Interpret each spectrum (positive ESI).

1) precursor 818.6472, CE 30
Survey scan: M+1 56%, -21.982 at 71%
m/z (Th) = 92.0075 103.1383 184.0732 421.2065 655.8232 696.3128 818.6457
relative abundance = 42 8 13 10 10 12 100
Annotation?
Unknown. tR 1281 s.

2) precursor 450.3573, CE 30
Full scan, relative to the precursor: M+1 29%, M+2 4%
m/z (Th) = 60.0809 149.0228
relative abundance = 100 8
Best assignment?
Composition C27H48NO4+; not identified further. Estimated probability 0.97. tR 1274 s.
Peak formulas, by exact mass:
- m/z 60.0809 C3H10N+
- m/z 149.0228 C8H5O3+

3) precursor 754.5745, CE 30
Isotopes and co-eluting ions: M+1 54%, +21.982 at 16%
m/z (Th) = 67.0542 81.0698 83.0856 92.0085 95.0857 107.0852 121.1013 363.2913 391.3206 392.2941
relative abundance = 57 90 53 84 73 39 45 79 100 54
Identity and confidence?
Lipid PE 38:2 (C43H82NO8P, [M+H-H2O]+); chains and positions are not fixed. Estimated probability 1.00. tR 1271 s.
Peak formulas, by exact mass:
- m/z 67.0542 C5H7+
- m/z 81.0698 C6H9+
- m/z 83.0856 C6H11+
- m/z 95.0857 C7H11+
- m/z 107.0852 C8H11+
- m/z 121.1013 C9H13+
- m/z 363.2913 C26H37N+•
- m/z 391.3206 C25H43O3+
- m/z 392.2941 C27H38NO+

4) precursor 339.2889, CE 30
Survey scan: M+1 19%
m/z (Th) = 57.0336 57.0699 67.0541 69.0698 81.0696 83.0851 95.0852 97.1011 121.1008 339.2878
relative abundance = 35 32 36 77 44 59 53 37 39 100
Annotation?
Composition C21H39O3+; not identified further. Estimated probability 1.00. tR 1274 s.
Peak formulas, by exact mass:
- m/z 57.0336 C3H5O+
- m/z 57.0699 C4H9+
- m/z 67.0541 C5H7+
- m/z 69.0698 C5H9+
- m/z 81.0696 C6H9+
- m/z 83.0851 C6H11+
- m/z 95.0852 C7H11+
- m/z 97.1011 C7H13+
- m/z 121.1008 C9H13+
- m/z 339.2878 precursor

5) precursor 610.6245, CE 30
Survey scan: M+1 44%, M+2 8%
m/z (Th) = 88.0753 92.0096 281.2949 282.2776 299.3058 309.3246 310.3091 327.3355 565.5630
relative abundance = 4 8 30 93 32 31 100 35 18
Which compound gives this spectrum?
Level 4: C38H80N3O2+. tR 1287 s.
Peak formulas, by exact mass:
- m/z 88.0753 C4H10NO+
- m/z 281.2949 C18H37N2+
- m/z 282.2776 C18H36NO+
- m/z 299.3058 C18H39N2O+
- m/z 309.3246 C20H41N2+
- m/z 310.3091 C20H40NO+
- m/z 327.3355 C20H43N2O+

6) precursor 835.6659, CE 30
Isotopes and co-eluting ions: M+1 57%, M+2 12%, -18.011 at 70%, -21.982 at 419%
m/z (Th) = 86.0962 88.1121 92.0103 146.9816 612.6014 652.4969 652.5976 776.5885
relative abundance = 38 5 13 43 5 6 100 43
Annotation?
Lipid SM 42:2;O2 (C47H93N2O6P, [M+Na]+); chains and positions are not fixed. Estimated probability 0.95. tR 1288 s.
Peak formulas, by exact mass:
- m/z 86.0962 C5H12N+
- m/z 88.1121 C5H14N+
- m/z 92.0103 C3H3NNaO+
- m/z 146.9816 C2H5NaO4P+
- m/z 652.5976 C42H79NNaO2+
- m/z 776.5885 C44H84NNaO6P+ loss of C3H9N

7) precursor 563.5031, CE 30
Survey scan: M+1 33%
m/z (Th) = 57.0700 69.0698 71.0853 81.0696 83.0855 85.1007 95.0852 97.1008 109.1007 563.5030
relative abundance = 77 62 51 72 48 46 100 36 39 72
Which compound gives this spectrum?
Composition C36H67O4+; not identified further. Likely class: Glycerolipids. Estimated probability 0.99. tR 1272 s.
Peak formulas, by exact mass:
- m/z 57.0700 C4H9+
- m/z 69.0698 C5H9+
- m/z 71.0853 C5H11+
- m/z 81.0696 C6H9+
- m/z 83.0855 C6H11+
- m/z 85.1007 C6H13+
- m/z 95.0852 C7H11+
- m/z 97.1008 C7H13+
- m/z 109.1007 C8H13+
- m/z 563.5030 precursor

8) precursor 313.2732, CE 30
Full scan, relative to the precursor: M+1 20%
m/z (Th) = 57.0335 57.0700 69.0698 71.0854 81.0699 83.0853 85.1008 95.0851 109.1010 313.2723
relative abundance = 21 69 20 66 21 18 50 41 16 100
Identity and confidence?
Composition C19H37O3+; not identified further. May be an in-source fragment. Estimated probability 1.00. tR 1274 s.
Peak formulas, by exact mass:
- m/z 57.0335 C3H5O+
- m/z 57.0700 C4H9+
- m/z 69.0698 C5H9+
- m/z 71.0854 C5H11+
- m/z 81.0699 C6H9+
- m/z 83.0853 C6H11+
- m/z 85.1008 C6H13+
- m/z 95.0851 C7H11+
- m/z 109.1010 C8H13+
- m/z 313.2723 precursor

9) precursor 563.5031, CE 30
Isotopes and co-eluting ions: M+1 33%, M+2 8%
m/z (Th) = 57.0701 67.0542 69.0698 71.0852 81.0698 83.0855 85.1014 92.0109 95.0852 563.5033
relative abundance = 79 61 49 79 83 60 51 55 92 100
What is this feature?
Composition C36H67O4+; not identified further. Estimated probability 0.99. tR 1279 s.
Peak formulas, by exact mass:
- m/z 57.0701 C4H9+
- m/z 67.0542 C5H7+
- m/z 69.0698 C5H9+
- m/z 71.0852 C5H11+
- m/z 81.0698 C6H9+
- m/z 83.0855 C6H11+
- m/z 85.1014 C6H13+
- m/z 95.0852 C7H11+
- m/z 563.5033 precursor

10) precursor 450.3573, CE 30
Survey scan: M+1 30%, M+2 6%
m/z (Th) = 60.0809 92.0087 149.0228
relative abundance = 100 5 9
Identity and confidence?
Composition C27H48NO4+; not identified further. Estimated probability 0.97. tR 1281 s.
Peak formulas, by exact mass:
- m/z 60.0809 C3H10N+
- m/z 149.0228 C8H5O3+

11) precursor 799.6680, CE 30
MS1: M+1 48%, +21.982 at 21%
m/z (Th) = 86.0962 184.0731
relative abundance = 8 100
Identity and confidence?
SM 41:2;O2, C46H91N2O6P, [M+H]+; sphingomyelin by its class-specific fragments. tR 1283 s.
Peak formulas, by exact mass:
- m/z 86.0962 C5H12N+
- m/z 184.0731 C5H15NO4P+

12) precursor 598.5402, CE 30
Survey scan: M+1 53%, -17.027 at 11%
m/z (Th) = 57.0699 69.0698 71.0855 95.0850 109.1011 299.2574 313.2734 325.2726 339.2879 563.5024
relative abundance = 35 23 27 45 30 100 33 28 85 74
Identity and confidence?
DG 33:1, C36H68O5, [M+NH4]+; diacylglycerol by its class-specific fragments. tR 1271 s.
Peak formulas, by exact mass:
- m/z 57.0699 C4H9+
- m/z 69.0698 C5H9+
- m/z 71.0855 C5H11+
- m/z 95.0850 C7H11+
- m/z 109.1011 C8H13+
- m/z 299.2574 C18H35O3+
- m/z 313.2734 C19H37O3+
- m/z 325.2726 C20H37O3+
- m/z 339.2879 C21H39O3+
- m/z 563.5024 C36H67O4+ loss of H2O + NH3

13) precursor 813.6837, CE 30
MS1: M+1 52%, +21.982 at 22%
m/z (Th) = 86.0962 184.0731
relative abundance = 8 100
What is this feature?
Level 3: SM 42:2;O2 | C47H93N2O6P | [M+H]+. tR 1287 s.
Peak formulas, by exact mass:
- m/z 86.0962 C5H12N+
- m/z 184.0731 C5H15NO4P+

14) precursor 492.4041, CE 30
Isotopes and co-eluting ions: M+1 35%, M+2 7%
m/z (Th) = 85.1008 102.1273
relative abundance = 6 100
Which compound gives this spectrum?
Ion formula probably C30H54NO4+. Estimated probability 0.81. tR 1285 s.
Peak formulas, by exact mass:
- m/z 85.1008 C6H13+

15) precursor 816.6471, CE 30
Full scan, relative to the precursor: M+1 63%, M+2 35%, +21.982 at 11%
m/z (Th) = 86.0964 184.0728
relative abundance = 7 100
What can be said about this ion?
Level 3: PC 38:1 | C46H90NO8P | [M+H]+. tR 1286 s.
Peak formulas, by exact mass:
- m/z 86.0964 C5H12N+
- m/z 184.0728 C5H15NO4P+

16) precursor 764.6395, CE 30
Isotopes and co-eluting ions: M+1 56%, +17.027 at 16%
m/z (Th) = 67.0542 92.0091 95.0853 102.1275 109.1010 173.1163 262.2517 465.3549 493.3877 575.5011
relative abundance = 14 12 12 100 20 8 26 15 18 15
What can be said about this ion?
Composition C46H86NO7+; not identified further. Estimated probability 0.94. tR 1278 s.
Peak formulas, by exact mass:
- m/z 67.0542 C5H7+
- m/z 95.0853 C7H11+
- m/z 109.1010 C8H13+
- m/z 173.1163 C9H17O3+
- m/z 262.2517 C18H32N+
- m/z 465.3549 C28H49O5+
- m/z 493.3877 C30H53O5+
- m/z 575.5011 C37H67O4+

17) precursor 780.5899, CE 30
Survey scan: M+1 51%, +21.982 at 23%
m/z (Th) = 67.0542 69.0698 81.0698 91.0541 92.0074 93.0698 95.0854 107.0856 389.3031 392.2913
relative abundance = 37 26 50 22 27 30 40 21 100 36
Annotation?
Composition C45H83NO7P+; not identified further. Estimated probability 1.00. tR 1273 s.
Peak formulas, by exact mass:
- m/z 67.0542 C5H7+
- m/z 69.0698 C5H9+
- m/z 81.0698 C6H9+
- m/z 91.0541 C7H7+
- m/z 93.0698 C7H9+
- m/z 95.0854 C7H11+
- m/z 107.0856 C8H11+
- m/z 389.3031 C25H41O3+
- m/z 392.2913 C20H43NO4P+

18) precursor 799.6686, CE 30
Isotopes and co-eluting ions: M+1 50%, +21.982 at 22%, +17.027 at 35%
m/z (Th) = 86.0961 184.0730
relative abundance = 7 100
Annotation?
Fragments are those of a sphingomyelin. Mass fits SM 41:2;O2, C46H91N2O6P, as [M+H]+. Only the total of carbons and double bonds is known. tR 1290 s.
Peak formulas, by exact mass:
- m/z 86.0961 C5H12N+
- m/z 184.0730 C5H15NO4P+

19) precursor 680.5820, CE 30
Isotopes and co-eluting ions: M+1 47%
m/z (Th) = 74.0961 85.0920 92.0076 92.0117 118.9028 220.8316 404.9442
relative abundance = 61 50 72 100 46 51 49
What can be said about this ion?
Unassigned. tR 1279 s.

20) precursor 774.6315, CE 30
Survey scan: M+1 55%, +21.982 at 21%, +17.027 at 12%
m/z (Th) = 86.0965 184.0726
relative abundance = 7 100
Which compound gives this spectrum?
Not annotated. tR 1285 s.

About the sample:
Organism or sample type: Mus musculus
Acquired on: Thermo Q Exactive Orbitrap
Time: 96 h
Treatment: odd-chain fatty acid mix (FA 15:0, FA 17:0)
Strain: 3T3-L1
Genotype: wild type
Material: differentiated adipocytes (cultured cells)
Dose: 100 uM
Data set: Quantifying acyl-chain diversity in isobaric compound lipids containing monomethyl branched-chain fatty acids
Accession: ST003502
